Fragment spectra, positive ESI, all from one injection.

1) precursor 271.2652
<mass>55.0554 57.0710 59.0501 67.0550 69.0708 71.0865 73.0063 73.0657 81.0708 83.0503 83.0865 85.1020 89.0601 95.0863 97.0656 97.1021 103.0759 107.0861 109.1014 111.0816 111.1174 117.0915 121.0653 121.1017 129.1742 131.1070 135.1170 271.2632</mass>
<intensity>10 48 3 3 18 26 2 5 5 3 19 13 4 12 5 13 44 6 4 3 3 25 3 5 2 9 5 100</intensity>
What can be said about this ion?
Ion C17H35O2+, likely [M+H]+ of C17H34O2; structure open. Class: Fatty Acyls. (p = 0.98). RT 57.9 min.
Possible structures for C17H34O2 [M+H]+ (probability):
- Methyl hexadecanoate, CCCCCCCCCCCCCCCC(=O)OC: 38%
- other: 62%
Peak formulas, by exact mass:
- 271.2632 = C17H35O2+ precursor
- 135.1170 = C10H15+
- 131.1070 = C7H15O2+
- 121.1017 = C9H13+
- 117.0915 = C6H13O2+
- 111.1174 = C8H15+
- 111.0816 = C7H11O+
- 109.1014 = C8H13+
- 107.0861 = C8H11+
- 103.0759 = C5H11O2+
- 97.1021 = C7H13+
- 97.0656 = C6H9O+
- 95.0863 = C7H11+
- 85.1020 = C6H13+
- 83.0865 = C6H11+
- 83.0503 = C5H7O+
- 81.0708 = C6H9+
- 73.0657 = C4H9O+
- 71.0865 = C5H11+
- 69.0708 = C5H9+
- 67.0550 = C5H7+
- 59.0501 = C3H7O+
- 57.0710 = C4H9+
- 55.0554 = C4H7+

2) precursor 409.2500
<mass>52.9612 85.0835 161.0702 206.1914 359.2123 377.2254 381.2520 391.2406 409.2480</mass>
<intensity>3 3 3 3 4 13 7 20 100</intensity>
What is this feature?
Unknown. RT 57.8 min.

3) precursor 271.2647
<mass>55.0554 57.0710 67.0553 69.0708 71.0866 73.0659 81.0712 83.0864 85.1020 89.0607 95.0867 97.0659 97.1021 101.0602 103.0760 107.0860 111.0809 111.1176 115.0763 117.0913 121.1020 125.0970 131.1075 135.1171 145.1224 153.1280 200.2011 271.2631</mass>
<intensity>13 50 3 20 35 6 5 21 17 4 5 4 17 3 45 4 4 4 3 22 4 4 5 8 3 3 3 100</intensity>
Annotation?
Ion C17H35O2+, likely [M+H]+ of C17H34O2; structure open. (p = 0.99). RT 57.8 min.
Possible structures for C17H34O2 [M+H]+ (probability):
- Methyl hexadecanoate, CCCCCCCCCCCCCCCC(=O)OC: 38%
- other: 62%
Peak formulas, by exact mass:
- 271.2631 = C17H35O2+ precursor
- 145.1224 = C8H17O2+
- 135.1171 = C10H15+
- 131.1075 = C7H15O2+
- 125.0970 = C8H13O+
- 121.1020 = C9H13+
- 117.0913 = C6H13O2+
- 115.0763 = C6H11O2+
- 111.1176 = C8H15+
- 111.0809 = C7H11O+
- 107.0860 = C8H11+
- 103.0760 = C5H11O2+
- 101.0602 = C5H9O2+
- 97.1021 = C7H13+
- 97.0659 = C6H9O+
- 95.0867 = C7H11+
- 85.1020 = C6H13+
- 83.0864 = C6H11+
- 81.0712 = C6H9+
- 73.0659 = C4H9O+
- 71.0866 = C5H11+
- 69.0708 = C5H9+
- 67.0553 = C5H7+
- 57.0710 = C4H9+
- 55.0554 = C4H7+

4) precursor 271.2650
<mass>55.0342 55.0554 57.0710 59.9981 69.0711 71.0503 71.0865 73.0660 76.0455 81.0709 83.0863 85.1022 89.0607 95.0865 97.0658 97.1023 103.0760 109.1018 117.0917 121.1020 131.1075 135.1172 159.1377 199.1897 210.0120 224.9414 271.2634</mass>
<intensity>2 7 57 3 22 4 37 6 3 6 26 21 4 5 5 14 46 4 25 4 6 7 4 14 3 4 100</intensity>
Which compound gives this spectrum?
Ion C17H35O2+, likely [M+H]+ of C17H34O2; structure open. (p = 0.96). RT 58.0 min.
Possible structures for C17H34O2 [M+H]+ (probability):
- Methyl hexadecanoate, CCCCCCCCCCCCCCCC(=O)OC: 37%
- other: 63%
Peak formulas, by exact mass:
- 271.2634 = C17H35O2+ precursor
- 135.1172 = C10H15+
- 131.1075 = C7H15O2+
- 121.1020 = C9H13+
- 117.0917 = C6H13O2+
- 109.1018 = C8H13+
- 103.0760 = C5H11O2+
- 97.1023 = C7H13+
- 97.0658 = C6H9O+
- 95.0865 = C7H11+
- 85.1022 = C6H13+
- 83.0863 = C6H11+
- 81.0709 = C6H9+
- 73.0660 = C4H9O+
- 71.0865 = C5H11+
- 71.0503 = C4H7O+
- 69.0711 = C5H9+
- 57.0710 = C4H9+
- 55.0554 = C4H7+

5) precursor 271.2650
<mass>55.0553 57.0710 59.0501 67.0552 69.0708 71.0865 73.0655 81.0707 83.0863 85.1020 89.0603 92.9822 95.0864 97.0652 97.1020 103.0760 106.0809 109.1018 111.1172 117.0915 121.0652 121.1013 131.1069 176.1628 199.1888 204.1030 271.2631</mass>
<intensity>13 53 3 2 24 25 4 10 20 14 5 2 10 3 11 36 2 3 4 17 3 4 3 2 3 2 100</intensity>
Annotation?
Ion C17H35O2+, likely [M+H]+ of C17H34O2; structure open. (p = 0.97). RT 58.0 min.
Possible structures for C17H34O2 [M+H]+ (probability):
- Methyl hexadecanoate, CCCCCCCCCCCCCCCC(=O)OC: 38%
- other: 62%
Peak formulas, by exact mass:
- 271.2631 = C17H35O2+ precursor
- 131.1069 = C7H15O2+
- 121.1013 = C9H13+
- 117.0915 = C6H13O2+
- 111.1172 = C8H15+
- 109.1018 = C8H13+
- 103.0760 = C5H11O2+
- 97.1020 = C7H13+
- 97.0652 = C6H9O+
- 95.0864 = C7H11+
- 85.1020 = C6H13+
- 83.0863 = C6H11+
- 81.0707 = C6H9+
- 73.0655 = C4H9O+
- 71.0865 = C5H11+
- 69.0708 = C5H9+
- 67.0552 = C5H7+
- 59.0501 = C3H7O+
- 57.0710 = C4H9+
- 55.0553 = C4H7+

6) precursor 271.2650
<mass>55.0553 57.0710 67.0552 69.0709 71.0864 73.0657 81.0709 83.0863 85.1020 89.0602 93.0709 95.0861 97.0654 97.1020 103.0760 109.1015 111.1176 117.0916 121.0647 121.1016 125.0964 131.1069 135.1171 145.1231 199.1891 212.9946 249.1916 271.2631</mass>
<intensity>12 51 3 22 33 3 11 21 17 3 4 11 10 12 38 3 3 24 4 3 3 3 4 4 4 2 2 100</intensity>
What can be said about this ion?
Ion C17H35O2+, likely [M+H]+ of C17H34O2; structure open. (p = 0.98). RT 57.9 min.
Possible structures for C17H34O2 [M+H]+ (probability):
- Methyl hexadecanoate, CCCCCCCCCCCCCCCC(=O)OC: 38%
- other: 62%
Peak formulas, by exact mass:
- 271.2631 = C17H35O2+ precursor
- 145.1231 = C8H17O2+
- 135.1171 = C10H15+
- 131.1069 = C7H15O2+
- 125.0964 = C8H13O+
- 121.1016 = C9H13+
- 117.0916 = C6H13O2+
- 111.1176 = C8H15+
- 109.1015 = C8H13+
- 103.0760 = C5H11O2+
- 97.1020 = C7H13+
- 97.0654 = C6H9O+
- 95.0861 = C7H11+
- 93.0709 = C7H9+
- 85.1020 = C6H13+
- 83.0863 = C6H11+
- 81.0709 = C6H9+
- 73.0657 = C4H9O+
- 71.0864 = C5H11+
- 69.0709 = C5H9+
- 67.0552 = C5H7+
- 57.0710 = C4H9+
- 55.0553 = C4H7+

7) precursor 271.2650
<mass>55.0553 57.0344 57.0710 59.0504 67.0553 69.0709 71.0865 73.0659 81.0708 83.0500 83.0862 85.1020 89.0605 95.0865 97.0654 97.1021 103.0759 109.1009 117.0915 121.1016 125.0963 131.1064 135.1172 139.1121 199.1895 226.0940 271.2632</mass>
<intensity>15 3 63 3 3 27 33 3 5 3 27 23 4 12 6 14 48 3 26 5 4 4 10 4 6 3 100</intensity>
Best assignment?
Ion C17H35O2+, likely [M+H]+ of C17H34O2; structure open. (p = 0.98). RT 58.0 min.
Possible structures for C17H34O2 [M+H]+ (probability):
- Methyl hexadecanoate, CCCCCCCCCCCCCCCC(=O)OC: 38%
- other: 62%
Peak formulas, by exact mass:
- 271.2632 = C17H35O2+ precursor
- 139.1121 = C9H15O+
- 135.1172 = C10H15+
- 131.1064 = C7H15O2+
- 125.0963 = C8H13O+
- 121.1016 = C9H13+
- 117.0915 = C6H13O2+
- 109.1009 = C8H13+
- 103.0759 = C5H11O2+
- 97.1021 = C7H13+
- 97.0654 = C6H9O+
- 95.0865 = C7H11+
- 85.1020 = C6H13+
- 83.0862 = C6H11+
- 83.0500 = C5H7O+
- 81.0708 = C6H9+
- 73.0659 = C4H9O+
- 71.0865 = C5H11+
- 69.0709 = C5H9+
- 67.0553 = C5H7+
- 59.0504 = C3H7O+
- 57.0710 = C4H9+
- 57.0344 = C3H5O+
- 55.0553 = C4H7+

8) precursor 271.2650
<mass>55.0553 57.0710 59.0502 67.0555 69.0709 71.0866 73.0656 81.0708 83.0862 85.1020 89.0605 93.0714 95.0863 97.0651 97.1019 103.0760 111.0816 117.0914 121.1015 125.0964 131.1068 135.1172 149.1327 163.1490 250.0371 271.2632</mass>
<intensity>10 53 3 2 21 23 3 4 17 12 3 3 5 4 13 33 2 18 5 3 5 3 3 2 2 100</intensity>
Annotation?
Ion C17H35O2+, likely [M+H]+ of C17H34O2; structure open. (p = 0.98). RT 58.0 min.
Possible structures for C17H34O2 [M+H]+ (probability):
- Methyl hexadecanoate, CCCCCCCCCCCCCCCC(=O)OC: 38%
- other: 62%
Peak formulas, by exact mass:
- 271.2632 = C17H35O2+ precursor
- 149.1327 = C11H17+
- 135.1172 = C10H15+
- 131.1068 = C7H15O2+
- 125.0964 = C8H13O+
- 121.1015 = C9H13+
- 117.0914 = C6H13O2+
- 111.0816 = C7H11O+
- 103.0760 = C5H11O2+
- 97.1019 = C7H13+
- 97.0651 = C6H9O+
- 95.0863 = C7H11+
- 93.0714 = C7H9+
- 85.1020 = C6H13+
- 83.0862 = C6H11+
- 81.0708 = C6H9+
- 73.0656 = C4H9O+
- 71.0866 = C5H11+
- 69.0709 = C5H9+
- 67.0555 = C5H7+
- 59.0502 = C3H7O+
- 57.0710 = C4H9+
- 55.0553 = C4H7+

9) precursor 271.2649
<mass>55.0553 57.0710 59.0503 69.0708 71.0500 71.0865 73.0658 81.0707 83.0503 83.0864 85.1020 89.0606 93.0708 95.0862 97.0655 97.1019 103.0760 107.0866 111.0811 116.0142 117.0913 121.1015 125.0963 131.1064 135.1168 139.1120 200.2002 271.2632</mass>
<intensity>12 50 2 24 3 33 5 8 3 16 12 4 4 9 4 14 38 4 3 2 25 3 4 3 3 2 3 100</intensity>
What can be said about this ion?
Ion C17H35O2+, likely [M+H]+ of C17H34O2; structure open. Class: Fatty Acyls. (p = 0.98). RT 57.8 min.
Possible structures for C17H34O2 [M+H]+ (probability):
- Methyl hexadecanoate, CCCCCCCCCCCCCCCC(=O)OC: 38%
- other: 62%
Peak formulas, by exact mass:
- 271.2632 = C17H35O2+ precursor
- 139.1120 = C9H15O+
- 135.1168 = C10H15+
- 125.0963 = C8H13O+
- 121.1015 = C9H13+
- 117.0913 = C6H13O2+
- 111.0811 = C7H11O+
- 107.0866 = C8H11+
- 103.0760 = C5H11O2+
- 97.1019 = C7H13+
- 97.0655 = C6H9O+
- 95.0862 = C7H11+
- 93.0708 = C7H9+
- 85.1020 = C6H13+
- 83.0864 = C6H11+
- 83.0503 = C5H7O+
- 81.0707 = C6H9+
- 73.0658 = C4H9O+
- 71.0865 = C5H11+
- 71.0500 = C4H7O+
- 69.0708 = C5H9+
- 59.0503 = C3H7O+
- 57.0710 = C4H9+
- 55.0553 = C4H7+

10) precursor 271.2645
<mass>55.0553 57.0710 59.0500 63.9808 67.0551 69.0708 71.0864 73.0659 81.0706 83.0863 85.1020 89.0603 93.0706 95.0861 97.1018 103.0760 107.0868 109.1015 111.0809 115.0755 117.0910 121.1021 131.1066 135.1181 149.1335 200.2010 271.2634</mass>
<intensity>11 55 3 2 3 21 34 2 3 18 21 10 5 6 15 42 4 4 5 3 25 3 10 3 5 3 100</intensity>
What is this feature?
Ion C17H35O2+, likely [M+H]+ of C17H34O2; structure open. (p = 0.98). RT 57.8 min.
Possible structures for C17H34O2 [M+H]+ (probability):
- Methyl hexadecanoate, CCCCCCCCCCCCCCCC(=O)OC: 38%
- other: 62%
Peak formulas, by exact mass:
- 271.2634 = C17H35O2+ precursor
- 149.1335 = C11H17+
- 135.1181 = C10H15+
- 131.1066 = C7H15O2+
- 121.1021 = C9H13+
- 117.0910 = C6H13O2+
- 115.0755 = C6H11O2+
- 111.0809 = C7H11O+
- 109.1015 = C8H13+
- 107.0868 = C8H11+
- 103.0760 = C5H11O2+
- 97.1018 = C7H13+
- 95.0861 = C7H11+
- 93.0706 = C7H9+
- 85.1020 = C6H13+
- 83.0863 = C6H11+
- 81.0706 = C6H9+
- 73.0659 = C4H9O+
- 71.0864 = C5H11+
- 69.0708 = C5H9+
- 67.0551 = C5H7+
- 59.0500 = C3H7O+
- 57.0710 = C4H9+
- 55.0553 = C4H7+

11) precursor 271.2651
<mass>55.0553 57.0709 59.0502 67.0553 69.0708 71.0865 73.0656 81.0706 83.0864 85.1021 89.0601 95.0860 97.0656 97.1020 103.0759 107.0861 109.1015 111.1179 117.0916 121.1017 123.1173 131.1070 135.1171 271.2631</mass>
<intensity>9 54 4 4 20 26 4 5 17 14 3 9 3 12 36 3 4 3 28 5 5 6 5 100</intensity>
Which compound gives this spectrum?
Ion C17H35O2+, likely [M+H]+ of C17H34O2; structure open. (p = 0.98). RT 57.9 min.
Possible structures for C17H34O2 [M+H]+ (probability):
- Methyl hexadecanoate, CCCCCCCCCCCCCCCC(=O)OC: 38%
- other: 62%
Peak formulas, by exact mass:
- 271.2631 = C17H35O2+ precursor
- 135.1171 = C10H15+
- 131.1070 = C7H15O2+
- 123.1173 = C9H15+
- 121.1017 = C9H13+
- 117.0916 = C6H13O2+
- 111.1179 = C8H15+
- 109.1015 = C8H13+
- 107.0861 = C8H11+
- 103.0759 = C5H11O2+
- 97.1020 = C7H13+
- 97.0656 = C6H9O+
- 95.0860 = C7H11+
- 85.1021 = C6H13+
- 83.0864 = C6H11+
- 81.0706 = C6H9+
- 73.0656 = C4H9O+
- 71.0865 = C5H11+
- 69.0708 = C5H9+
- 67.0553 = C5H7+
- 59.0502 = C3H7O+
- 57.0709 = C4H9+
- 55.0553 = C4H7+

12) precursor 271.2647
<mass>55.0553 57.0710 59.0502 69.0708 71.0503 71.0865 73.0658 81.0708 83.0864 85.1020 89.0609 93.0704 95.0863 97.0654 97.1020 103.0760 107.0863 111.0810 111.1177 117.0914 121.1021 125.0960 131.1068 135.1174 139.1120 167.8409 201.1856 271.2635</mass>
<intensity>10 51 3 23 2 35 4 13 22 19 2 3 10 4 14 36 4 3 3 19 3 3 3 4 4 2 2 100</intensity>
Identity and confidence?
Ion C17H35O2+, likely [M+H]+ of C17H34O2; structure open. (p = 0.98). RT 57.8 min.
Possible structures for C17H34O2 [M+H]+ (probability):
- Methyl hexadecanoate, CCCCCCCCCCCCCCCC(=O)OC: 38%
- other: 62%
Peak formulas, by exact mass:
- 271.2635 = C17H35O2+ precursor
- 201.1856 = C12H25O2+
- 139.1120 = C9H15O+
- 135.1174 = C10H15+
- 131.1068 = C7H15O2+
- 125.0960 = C8H13O+
- 121.1021 = C9H13+
- 117.0914 = C6H13O2+
- 111.1177 = C8H15+
- 111.0810 = C7H11O+
- 107.0863 = C8H11+
- 103.0760 = C5H11O2+
- 97.1020 = C7H13+
- 97.0654 = C6H9O+
- 95.0863 = C7H11+
- 93.0704 = C7H9+
- 85.1020 = C6H13+
- 83.0864 = C6H11+
- 81.0708 = C6H9+
- 73.0658 = C4H9O+
- 71.0865 = C5H11+
- 71.0503 = C4H7O+
- 69.0708 = C5H9+
- 59.0502 = C3H7O+
- 57.0710 = C4H9+
- 55.0553 = C4H7+

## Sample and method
Species: Streptomyces coelicolor
MS platform: Diones UltiMate 3000
Preparation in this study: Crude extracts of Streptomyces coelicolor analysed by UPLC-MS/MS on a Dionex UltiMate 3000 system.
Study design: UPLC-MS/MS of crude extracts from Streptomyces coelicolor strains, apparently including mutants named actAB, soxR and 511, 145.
Project: Streptomyces data August 2019
